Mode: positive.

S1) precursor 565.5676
dominant, above 70% of base peak:
282.2789 [C18H36NO+], 310.3111 [C20H40NO+]
minor, 10-30%:
281.2931, 283.2829, 299.3064 [C18H39N2O+], 309.3267 [C20H41N2+], 311.3135, 327.3371 [C20H43N2O+]
trace, below 10%:
134.9991, 158.9642, 184.9800, 226.9520, 284.2895, 300.3108, 312.3129, 328.3402, 562.3256, 563.3779, 565.5679 [precursor]
Assignment: Ion C36H73N2O2+, likely [M+H]+ of C36H72N2O2; structure open. It comes off at 13.1 min.
Possible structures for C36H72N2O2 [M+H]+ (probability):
  N-[2-(hexadecanoylamino)ethyl]octadecanamide, CCCCCCCCCCCCCCCCCC(=O)NCCNC(=O)CCCCCCCCCCCCCCC (61%)
  something else (39%)

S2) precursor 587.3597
dominant, above 70% of base peak:
177.1271 [C12H17O+]
major, 30-70%:
207.1014 [C12H15O3+]
minor, 10-30%:
121.0649 [C8H9O+], 163.0755 [C10H11O2+], 178.1302, 217.1215, 263.1640 [C16H23O3+], 264.1669
trace, below 10%:
87.0455, 161.0589, 208.1020, 219.1327, 393.9753, 558.0215, 559.0263
Assignment: C34H50O8, [M+H]+: O(CCOCCOC(=O)CCc1cc(C)c(O)c(C(C)(C)C)c1)CCOC(=O)CCc1cc(C)c(O)c(C(C)(C)C)c1 or an isomer (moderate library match). It comes off at 8.0 min.

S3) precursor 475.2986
dominant, above 70% of base peak:
251.0469 [C12H12O4P+], 307.1090 [C16H20O4P+], 363.1724 [C20H28O4P+]
minor, 10-30%:
252.0504, 308.1137, 364.1770
trace, below 10%:
105.0729, 147.1168 [C11H15+], 175.0128, 269.0533, 307.0382, 309.1181, 325.1140, 363.0823, 365.1789, 419.2317, 420.2392
Assignment: Ion C28H44O4P+, likely [M+H]+ of C28H43O4P; structure open. It comes off at 8.4 min.
Possible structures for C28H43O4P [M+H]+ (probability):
  bis(2,4-ditert-butylphenyl) hydrogen phosphate, CC(C)(C)c1ccc(OP(=O)(O)Oc2ccc(C(C)(C)C)cc2C(C)(C)C)c(C(C)(C)C)c1 (30%)
  bis(2,6-ditert-butylphenyl) hydrogen phosphate, CC(C)(C)c1cccc(C(C)(C)C)c1OP(=O)(O)Oc1c(C(C)(C)C)cccc1C(C)(C)C (7%)
  CC(C)(C)CC(C)(C)c1ccc(OP(=O)(O)Oc2ccc(C(C)(C)CC(C)(C)C)cc2)cc1 (4%)
  bis(3,5-ditert-butylphenyl) hydrogen phosphate, CC(C)(C)c1cc(OP(=O)(O)Oc2cc(C(C)(C)C)cc(C(C)(C)C)c2)cc(C(C)(C)C)c1 (3%)
  something else (56%)

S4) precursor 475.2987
dominant, above 70% of base peak:
251.0461 [C12H12O4P+], 307.1101 [C16H20O4P+], 363.1726 [C20H28O4P+]
minor, 10-30%:
252.0496, 308.1160, 364.1765
trace, below 10%:
91.0548, 147.1177 [C11H15+], 269.0579, 309.1124, 325.1212, 365.1791, 419.2346 [C24H36O4P+ (C4H8 lost)]
Assignment: Ion C28H44O4P+, likely [M+H]+ of C28H43O4P; structure open. It comes off at 8.4 min.
Possible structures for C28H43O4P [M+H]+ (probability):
  bis(2,4-ditert-butylphenyl) hydrogen phosphate, CC(C)(C)c1ccc(OP(=O)(O)Oc2ccc(C(C)(C)C)cc2C(C)(C)C)c(C(C)(C)C)c1 (30%)
  bis(2,6-ditert-butylphenyl) hydrogen phosphate, CC(C)(C)c1cccc(C(C)(C)C)c1OP(=O)(O)Oc1c(C(C)(C)C)cccc1C(C)(C)C (7%)
  CC(C)(C)CC(C)(C)c1ccc(OP(=O)(O)Oc2ccc(C(C)(C)CC(C)(C)C)cc2)cc1 (4%)
  bis(3,5-ditert-butylphenyl) hydrogen phosphate, CC(C)(C)c1cc(OP(=O)(O)Oc2cc(C(C)(C)C)cc(C(C)(C)C)c2)cc(C(C)(C)C)c1 (3%)
  something else (56%)

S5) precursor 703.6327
dominant, above 70% of base peak:
703.6332 [precursor]
minor, 10-30%:
384.3254
trace, below 10%:
117.0906 [C6H13O2+], 187.1539, 337.1045, 355.0729, 355.2987, 365.1364, 385.3274, 400.3248, 401.3508 [C24H46N2NaO+], 402.3603 [C23H48NO4+], 403.3625, 418.3543, 665.5991, 666.5957, 682.5912, 683.5959, 700.4861
Assignment: Ion C42H84N2NaO4+, likely [M+Na]+ of C42H84N2O4; structure open. Another ion of the same compound would help confirm this. It comes off at 9.7 min.

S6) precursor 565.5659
dominant, above 70% of base peak:
282.2789 [C18H36NO+], 310.3102 [C20H40NO+]
minor, 10-30%:
281.2946 [C18H37N2+], 283.2826, 299.3055 [C18H39N2O+], 309.3260 [C20H41N2+], 311.3133, 327.3365 [C20H43N2O+], 565.5641 [precursor]
trace, below 10%:
226.9485, 300.3086, 312.3145, 328.3372, 516.3209, 563.3807
Assignment: Ion C36H73N2O2+, likely [M+H]+ of C36H72N2O2; structure open. It comes off at 13.1 min.
Possible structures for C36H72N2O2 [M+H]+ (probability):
  N-[2-(hexadecanoylamino)ethyl]octadecanamide, CCCCCCCCCCCCCCCCCC(=O)NCCNC(=O)CCCCCCCCCCCCCCC (61%)
  something else (39%)

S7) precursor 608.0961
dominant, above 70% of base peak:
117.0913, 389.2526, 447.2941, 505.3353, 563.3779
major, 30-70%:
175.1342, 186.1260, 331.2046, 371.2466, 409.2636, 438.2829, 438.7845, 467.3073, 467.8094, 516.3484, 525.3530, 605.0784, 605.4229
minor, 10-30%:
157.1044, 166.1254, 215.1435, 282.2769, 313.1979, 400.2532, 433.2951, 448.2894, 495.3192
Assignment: No annotation. It comes off at 11.0 min.

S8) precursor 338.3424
dominant, above 70% of base peak:
83.0859 [C6H11+], 97.1009 [C7H13+], 114.0908 [C6H12NO+], 121.1012 [C9H13+], 135.1171 [C10H15+], 338.3420 [precursor]
major, 30-70%:
81.0705 [C6H9+], 93.0697 [C7H9+], 95.0854 [C7H11+], 97.0648 [C6H9O+], 100.0758 [C5H10NO+], 107.0851 [C8H11+], 109.1006 [C8H13+], 111.0806 [C7H11O+], 111.1166 [C8H15+], 125.0968 [C8H13O+], 128.1067 [C7H14NO+], 139.1127 [C9H15O+], 142.1229 [C8H16NO+], 149.1324 [C11H17+], 153.1273 [C10H17O+], 163.1485 [C12H19+], 303.3056 [C22H39+ (H2O + NH3 lost)], 321.3155 [C22H41O+ (NH3 lost)]
minor, 10-30%:
86.0603 [C4H8NO+], 123.1167 [C9H15+], 156.1388 [C9H18NO+], 296.3318 [C20H42N+ (C2H2O lost)]
Assignment: Composition C22H44NO+; not identified further. It comes off at 9.7 min.

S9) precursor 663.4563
dominant, above 70% of base peak:
495.2667 [C30H40O4P+], 551.3287 [C34H48O4P+]
major, 30-70%:
311.2957, 439.2039 [C26H32O4P+], 496.2696, 607.3920 [C38H56O4P+ (C4H8 lost)]
minor, 10-30%:
552.3322, 608.3967, 663.4579 [precursor]
trace, below 10%:
157.1040, 312.2988, 313.1955, 351.2263, 380.2436, 380.7464, 383.1497, 389.2481, 409.2654, 438.2895, 440.2083, 447.2944, 448.2977, 467.3058, 497.2755, 505.3358, 553.3393, 563.3757, 621.4249
Assignment: Level 3: C42H63O4P | [M+H]+ | Tris(2,4-di-tert-butylphenyl)phosphate or isomer | CC(C)(C)c1ccc(OP(=O)(Oc2ccc(C(C)(C)C)cc2C(C)(C)C)Oc2ccc(C(C)(C)C)cc2C(C)(C)C)c(C(C)(C)C)c1. It comes off at 11.9 min.

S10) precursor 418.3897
dominant, above 70% of base peak:
312.3261 [C20H42NO+], 418.3895 [precursor]
minor, 10-30%:
313.3302
trace, below 10%:
88.0764 [C4H10NO+], 268.2987, 314.3307, 400.3816, 401.3784
Assignment: Ion C24H52NO4+, likely [M+H]+ of C24H51NO4; structure open. Likely class: Organonitrogen compounds. It comes off at 7.1 min.
Possible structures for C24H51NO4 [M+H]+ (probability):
  CCCCCCCCCCCCCCCCN(CCO)CCOCCOCCO (in silico) (20%)
  something else (80%)

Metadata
Mass spectrometer: maXis
Method: solvent blank
Run type: blank
Title: GFOP - Food - Plate2 fruit vegetable
Accession: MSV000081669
